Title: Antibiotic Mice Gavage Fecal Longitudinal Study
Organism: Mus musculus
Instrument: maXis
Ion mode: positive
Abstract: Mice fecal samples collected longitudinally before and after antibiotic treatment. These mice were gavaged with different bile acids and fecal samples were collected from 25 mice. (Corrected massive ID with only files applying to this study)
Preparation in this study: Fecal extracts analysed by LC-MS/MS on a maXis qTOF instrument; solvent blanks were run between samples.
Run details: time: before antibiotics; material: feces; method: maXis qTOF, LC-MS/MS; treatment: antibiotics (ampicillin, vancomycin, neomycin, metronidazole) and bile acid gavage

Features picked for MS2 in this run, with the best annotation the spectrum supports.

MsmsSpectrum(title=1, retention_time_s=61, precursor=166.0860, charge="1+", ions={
    103.054: (999, "C8H7+ (CH5NO2 lost)"),
    120.082: (212, "C8H10N+ (CH2O2 lost)"),
    91.053: (175, "C7H7+ (C2H5NO2 lost)"),
    104.060: 167,
    118.065: (114, "C8H8N+ (CH4O2 lost)"),
    102.046: 106,
    77.040: (80, "C6H5+ (C3H7NO2 lost)"),
    119.073: 73,
    92.061: 43,
    121.086: 37,
    118.039: 36,
    94.060: 33,
    139.119: 29,
    84.964: 28,
    105.075: 27,
    93.071: (26, "C7H9+ (C2H3NO2 lost)"),
    78.044: 25,
    105.052: 25
})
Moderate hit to Phenylalanine, NC(Cc1ccccc1)C(=O)O; C9H11NO2 as [M+H]+. The formula is firmer than the structure.

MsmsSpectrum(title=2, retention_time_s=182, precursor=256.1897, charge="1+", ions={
    220.169: (999, "C14H22NO+ (2 H2O lost)"),
    238.179: (902, "C14H24NO2+ (H2O lost)"),
    256.191: (438, "C14H26NO3+ (precursor)"),
    221.172: 250,
    94.065: (223, "C6H8N+ (C8H18O3 lost)"),
    108.082: (183, "C7H10N+ (C7H16O3 lost)"),
    122.097: (149, "C8H12N+ (C6H14O3 lost)"),
    110.094: 144,
    239.183: 138,
    107.073: 135,
    91.052: 131,
    109.087: 124,
    93.071: (115, "C7H9+ (C7H17NO3 lost)"),
    105.069: (94, "C8H9+ (C6H17NO3 lost)"),
    95.089: 84,
    110.074: 83,
    96.081: (71, "C6H10N+ (C8H16O3 lost)"),
    131.087: (70, "C10H11+ (C4H15NO3 lost)")
})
Likely formula C14H25NO3 ([M+H]+, ion C14H26NO3+). Estimated probability 0.89.

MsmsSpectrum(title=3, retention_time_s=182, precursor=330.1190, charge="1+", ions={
    132.044: (999, "C8H6NO+ (C7H10N4O3 lost)"),
    137.047: 418,
    244.107: (254, "C13H14N3O2+ (C2H2N2O2 lost)"),
    330.118: (214, "C15H16N5O4+ (precursor)"),
    120.081: (152, "C8H10N+"),
    104.050: (124, "C7H6N+"),
    133.047: 102,
    216.113: (85, "C12H14N3O+ (C3H2N2O3 lost)"),
    105.057: 77,
    313.090: (63, "C15H13N4O4+ (NH3 lost)"),
    103.053: (54, "C8H7+"),
    84.047: 47,
    245.113: 40,
    175.120: 39,
    119.049: 37,
    198.079: 37,
    147.110: 34,
    136.078: 33
})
The ion is C15H16N5O4+. Estimated probability 0.91.

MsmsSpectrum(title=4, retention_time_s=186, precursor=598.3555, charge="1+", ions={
    339.166: (999, "C15H23N4O5+"),
    598.358: (603, "C27H48N7O8+ (precursor)"),
    101.071: (383, "C4H9N2O+"),
    260.195: (357, "C12H26N3O3+"),
    211.108: (211, "C10H15N2O3+"),
    183.112: (207, "C9H15N2O2+"),
    147.112: (200, "C6H15N2O2+"),
    371.228: 179,
    228.135: (175, "C10H18N3O3+"),
    311.169: 146,
    340.169: 136,
    129.101: 122,
    84.046: 100,
    197.127: 98,
    200.140: (92, "C9H18N3O2+"),
    213.122: (75, "C10H17N2O3+"),
    86.099: 74,
    155.121: 72
})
Likely formula C27H47N7O8 ([M+H]+, ion C27H48N7O8+). Likely class: Polypeptides. Estimated probability 0.96.
Possible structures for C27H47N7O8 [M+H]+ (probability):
CC(C)CC(NC(=O)C(CCC(N)=O)NC(=O)C(NC(=O)C1CCC(=O)N1)C(C)C)C(=O)NC(CCCCN)C(=O)O (in silico), p=8%
CCC(C)C(NC(=O)C(CCC(N)=O)NC(=O)C(NC(=O)C1CCC(=O)N1)C(C)C)C(=O)NC(CCCCN)C(=O)O (in silico), p=5%
not listed, p=87%

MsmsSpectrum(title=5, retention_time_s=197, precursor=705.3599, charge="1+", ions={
    705.363: (999, "C43H50FN4O2S+ (precursor)"),
    204.131: 556,
    288.097: (525, "C15H15FN3S+"),
    371.137: (429, "C19H20FN4OS+"),
    317.220: 384,
    389.146: 381,
    147.114: (177, "C6H15N2O2+"),
    289.099: 170,
    174.058: (167, "C7H12NO2S+"),
    418.265: 166,
    198.086: 164,
    216.095: (164, "C9H15FN3S+"),
    188.102: 163,
    485.223: 157,
    344.130: 146,
    146.062: 141,
    345.126: 140,
    186.120: 135
})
C43H50FN4O2S+ fits the precursor and fragments; [M+H]+ of C43H49FN4O2S. Structure not assigned.

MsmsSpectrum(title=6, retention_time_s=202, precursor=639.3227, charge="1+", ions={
    341.186: (999, "C20H25N2O3+"),
    359.196: 767,
    264.122: (748, "C14H18NO4+"),
    311.176: (738, "C19H23N2O2+"),
    217.118: (559, "C9H17N2O4+"),
    440.217: 544,
    387.195: (505, "C14H31N2O10+"),
    369.180: 503,
    282.134: (477, "C14H20NO5+"),
    339.168: 473,
    470.228: 410,
    116.072: (356, "C5H10NO2+"),
    488.241: (320, "C25H34N3O7+ (C5H13NO4 lost)"),
    555.280: 264,
    212.130: 263,
    377.204: 252,
    342.187: 218,
    312.181: 213
})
Likely formula C30H46N4O11 ([M+H]+, ion C30H47N4O11+). Estimated probability 0.92.
Possible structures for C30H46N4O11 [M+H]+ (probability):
CC(C)CC(NC(=O)C(Cc1ccccc1)NCC(=O)C(O)C(O)C(O)CO)C(=O)NC(C(=O)N1CCCC1C(=O)O)C(C)O (in silico), p=12%
not listed, p=88%

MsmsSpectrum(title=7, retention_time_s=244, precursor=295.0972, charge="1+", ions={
    225.091: (999, "C15H13O2+ (C3H2O2 lost)"),
    249.090: (956, "C17H13O2+ (CH2O2 lost)"),
    267.104: (840, "C17H15O3+ (CO lost)"),
    210.069: 816,
    221.097: (761, "C16H13O+ (C2H2O3 lost)"),
    207.079: (754, "C15H11O+ (C3H4O3 lost)"),
    173.060: (601, "C11H9O2+ (C7H6O2 lost)"),
    182.072: 426,
    179.083: 394,
    197.097: (381, "C14H13O+ (C4H2O3 lost)"),
    178.079: 327,
    107.052: 325,
    145.066: 303,
    277.085: (284, "C18H13O3+ (H2O lost)"),
    226.096: 282,
    234.070: 266,
    295.100: 231,
    211.074: 188
})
The ion is C18H15O4+. Estimated probability 0.97.

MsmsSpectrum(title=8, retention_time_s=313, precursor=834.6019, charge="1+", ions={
    431.276: 999,
    373.270: (907, "C24H37O3+"),
    355.262: (591, "C24H35O2+"),
    391.282: (444, "C24H39O4+"),
    426.318: 350,
    371.256: (177, "C24H35O3+"),
    356.263: 169,
    389.269: (153, "C24H37O4+"),
    374.276: 151,
    632.408: 144,
    632.908: 137,
    429.265: 130,
    353.242: 118,
    407.275: 117,
    372.256: (85, "C23H34NO3+"),
    390.275: 83,
    337.252: (70, "C24H33O+"),
    427.322: 61
})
Tentative composition C48H84NO10+. Likely class: Steroids and steroid derivatives. Estimated probability 0.88.

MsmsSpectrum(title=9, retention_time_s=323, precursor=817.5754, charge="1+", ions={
    355.260: (999, "C24H35O2+"),
    373.271: (726, "C24H37O3+"),
    356.265: 241,
    374.274: 214,
    337.249: (59, "C24H33O+"),
    391.279: 43,
    371.254: 42,
    389.266: (41, "C24H37O4+"),
    407.275: 41,
    353.243: 36,
    357.270: 32,
    375.280: 27,
    245.151: 21,
    390.268: 21
})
The ion is C48H81O10+. Estimated probability 1.00.
Possible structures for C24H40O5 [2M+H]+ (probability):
Muricholic acid, CC(CCC(=O)O)C1CCC2C3C(O)C(O)C4CC(O)CCC4(C)C3CCC12C, p=30%
3beta,5alpha,6beta-Trihydroxycholan-24-oic Acid, CC(CCC(=O)O)C1CCC2C3CC(O)C4(O)CC(O)CCC4(C)C3CCC12C, p=4%
1beta,3alpha,7alpha-Trihydroxy-5beta-cholan-24-oic Acid, CC(CCC(=O)O)C1CCC2C3C(O)CC4CC(O)CC(O)C4(C)C3CCC12C, p=3%
not listed, p=63%

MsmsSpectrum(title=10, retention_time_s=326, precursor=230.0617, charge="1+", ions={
    128.061: 999,
    215.038: 391,
    171.025: (324, "C11H7S+ (C2H5NO lost)"),
    145.066: (261, "C10H9O+ (C3H3NS lost)"),
    161.042: (230, "C10H9S+ (C3H3NO lost)"),
    189.032: 200,
    230.061: (193, "C13H12NOS+ (precursor)"),
    129.066: 189,
    146.017: 148,
    186.033: 109,
    155.059: 105,
    214.032: (85, "C12H8NOS+ (CH4 lost)"),
    216.038: 80,
    144.052: 80,
    187.017: 64,
    116.063: 61,
    146.065: 60,
    117.065: 55
})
Likely formula C13H11NOS ([M+H]+, ion C13H12NOS+). Estimated probability 0.94.
Possible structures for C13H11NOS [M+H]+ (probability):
2,4-dimethylbenzo[e][1,3]benzothiazol-5-ol, Cc1nc2c(s1)c(C)c(O)c1ccccc12, p=51%
not listed, p=49%

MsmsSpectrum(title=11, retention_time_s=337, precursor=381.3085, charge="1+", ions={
    151.074: (999, "C9H11O2+"),
    163.074: (709, "C10H11O2+"),
    346.271: (581, "C22H36NO2+ (H2O + NH3 lost)"),
    135.080: (468, "C9H11O+"),
    149.095: (282, "C10H13O+"),
    275.197: 277,
    247.202: (254, "C12H27N2O3+ (C10H14 lost)"),
    175.111: (235, "C12H15O+"),
    363.297: (198, "C22H39N2O2+ (H2O lost)"),
    105.070: (196, "C8H9+"),
    147.082: 185,
    257.188: (174, "C13H25N2O3+ (C9H16 lost)"),
    178.085: (171, "C10H12NO2+"),
    292.225: (162, "C18H30NO2+ (C4H11NO lost)"),
    117.068: (158, "C9H9+"),
    163.111: (158, "C11H15O+"),
    131.085: (149, "C10H11+"),
    165.091: (145, "C10H13O2+")
})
Tentative composition C22H41N2O3+. Estimated probability 0.55.

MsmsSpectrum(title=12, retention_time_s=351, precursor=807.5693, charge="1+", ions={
    415.280: 999,
    413.262: (408, "C24H38NaO4+"),
    416.282: 228,
    414.268: 122,
    417.288: 44,
    415.214: 26,
    357.276: 25,
    358.276: 23
})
The ion is C48H80NaO8+. Estimated probability 1.00.

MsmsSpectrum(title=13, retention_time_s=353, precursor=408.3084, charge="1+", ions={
    309.255: (999, "C23H33+ (CH9NO4 lost)"),
    355.261: (722, "C24H35O2+ (2 H2O + NH3 lost)"),
    145.099: 641,
    215.178: (410, "C16H23+ (C8H19NO4 lost)"),
    149.132: (339, "C11H17+"),
    245.151: 266,
    310.252: (259, "C22H32N+ (C2H10O4 lost)"),
    133.102: (248, "C10H13+"),
    199.147: (222, "C15H19+"),
    201.160: 210,
    185.130: 204,
    119.086: (191, "C9H11+"),
    213.163: (184, "C16H21+ (C8H21NO4 lost)"),
    109.103: 183,
    337.258: 179,
    161.129: 171,
    159.112: 163,
    327.265: 160
})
The ion is C24H42NO4+. Likely class: Steroids and steroid derivatives. Estimated probability 1.00.

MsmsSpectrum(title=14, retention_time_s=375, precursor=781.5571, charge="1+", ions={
    357.275: (999, "C24H37O2+"),
    355.260: (140, "C24H35O2+"),
    358.279: 103,
    339.264: 92,
    373.270: (83, "C24H37O3+"),
    337.249: 35,
    375.285: 34,
    356.264: 31,
    215.177: 23,
    243.209: 22,
    321.255: 20
})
The ion is C48H77O8+. Likely class: Steroids and steroid derivatives. Estimated probability 0.98.
Possible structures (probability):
7alpha-hydroxy-3-oxo-5beta-cholan-24-oate, CC(CCC(=O)O)C1CCC2C3C(O)CC4CC(=O)CCC4(C)C3CCC12C as [2M+H]+, p=10%
CC(CCC(=O)O)C1CCC2C3C(O)CC4CC(OC(=O)CCC(C)C5CCC6C7C(O)CC8CC(O)CCC8(C)C7CC(=O)C56C)CCC4(C)C3CCC12C as [M+H]+, p=5%
12alpha-hydroxy-3-oxo-5beta-cholan-24-oate, CC(CCC(=O)O)C1CCC2C3CCC4CC(=O)CCC4(C)C3CC(O)C12C as [2M+H]+, p=4%
not listed, p=81%

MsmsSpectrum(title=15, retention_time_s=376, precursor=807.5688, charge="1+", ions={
    413.265: 999,
    415.279: (739, "C24H40NaO4+"),
    414.267: 336,
    416.281: 214,
    433.290: 75,
    357.276: 55,
    434.295: 34,
    417.280: 32,
    358.282: 23
})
The ion is C48H80NaO8+. Estimated probability 1.00.

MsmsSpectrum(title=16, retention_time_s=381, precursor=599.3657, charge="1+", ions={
    192.065: (999, "C10H10NO3+"),
    146.060: (672, "C9H8NO+"),
    174.054: (384, "C10H8NO2+"),
    355.263: 332,
    356.265: 118,
    193.069: 102,
    208.057: 66,
    175.059: 51,
    192.027: 46,
    147.115: 46,
    180.099: 42,
    162.053: 37,
    147.062: 36,
    227.086: 36,
    128.049: 34,
    337.246: 32,
    251.199: 30,
    355.221: 30
})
Likely formula C34H47NO7 ([M+NH4]+, ion C34H51N2O7+). Likely class: Steroids and steroid derivatives. Estimated probability 0.94.
Possible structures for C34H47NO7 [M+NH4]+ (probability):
CC(CCC(=O)O)C1CCC2C3C(O)CC4CC(OC(=O)CC5C(=O)Nc6ccccc65)CCC4(C)C3CC(O)C12C (in silico), p=15%
not listed, p=85%

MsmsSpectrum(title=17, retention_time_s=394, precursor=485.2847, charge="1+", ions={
    313.273: (999, "C19H37O3+ (C3H9O6P lost)"),
    98.985: 285,
    155.011: 252,
    314.275: 205,
    257.247: (64, "C16H33O2+"),
    147.115: 59,
    239.235: (58, "C16H31O+"),
    173.019: 50,
    179.174: 47,
    156.014: 44,
    240.238: 43,
    95.084: 39,
    184.070: 37,
    313.211: 35,
    483.299: 34,
    109.100: (33, "C8H13+"),
    123.115: 32,
    247.056: 32
})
C22H45O9P, [M+H]+: LPG 16:0 or an isomer (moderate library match).

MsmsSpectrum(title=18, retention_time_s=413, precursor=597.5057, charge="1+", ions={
    263.234: (999, "C18H31O+"),
    245.225: (748, "C18H29+"),
    281.247: (690, "C18H33O2+"),
    97.101: (402, "C7H13+"),
    135.115: (393, "C10H15+"),
    149.132: (390, "C11H17+"),
    109.102: (388, "C8H13+"),
    147.115: (317, "C11H15+"),
    163.148: (312, "C12H19+"),
    111.116: (305, "C8H15+"),
    179.142: (290, "C12H19O+"),
    175.146: (267, "C13H19+"),
    123.117: (266, "C9H15+"),
    121.100: (257, "C9H13+"),
    95.086: (235, "C7H11+"),
    151.110: 225,
    264.237: 225,
    165.127: (214, "C11H17O+")
})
The ion is C36H69O6+. Likely class: Fatty Acyls. Estimated probability 0.99.

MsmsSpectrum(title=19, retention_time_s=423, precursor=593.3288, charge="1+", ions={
    301.152: 999,
    180.101: (535, "C10H14NO2+"),
    302.157: 163,
    466.229: (88, "C26H32N3O5+ (C7H13NO lost)"),
    181.101: 71,
    467.236: (49, "C30H31N2O3+ (C3H14N2O3 lost)"),
    303.161: 44,
    299.136: 37,
    300.142: 35,
    148.004: 26,
    273.156: 23,
    468.235: 21
})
Likely formula C33H44N4O6 ([M+H]+, ion C33H45N4O6+). Estimated probability 0.98.
Possible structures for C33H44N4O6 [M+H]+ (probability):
Urobilinogen, CCC1=C(C)C(Cc2[nH]c(Cc3[nH]c(CC4NC(=O)C(C)=C4CC)c(C)c3CCC(=O)O)c(CCC(=O)O)c2C)NC1=O, p=45%
not listed, p=55%

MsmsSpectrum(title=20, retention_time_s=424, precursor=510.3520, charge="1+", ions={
    184.071: 999,
    145.084: (170, "C7H13O3+"),
    104.106: (142, "C5H14NO+"),
    95.088: 80,
    125.003: 77,
    86.099: 72,
    225.107: 71,
    239.231: 70,
    113.061: (66, "C6H9O2+"),
    98.985: (54, "H4O4P+"),
    259.156: 53,
    105.105: 52,
    212.088: 51,
    105.071: (50, "C8H9+"),
    338.267: 50,
    457.247: 50,
    126.104: 48,
    211.117: 47
})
[M+H]+ of LPC 17:0, C25H52NO7P (rule-based lipid annotation). Branching and the place of the chain on the backbone are not determined.
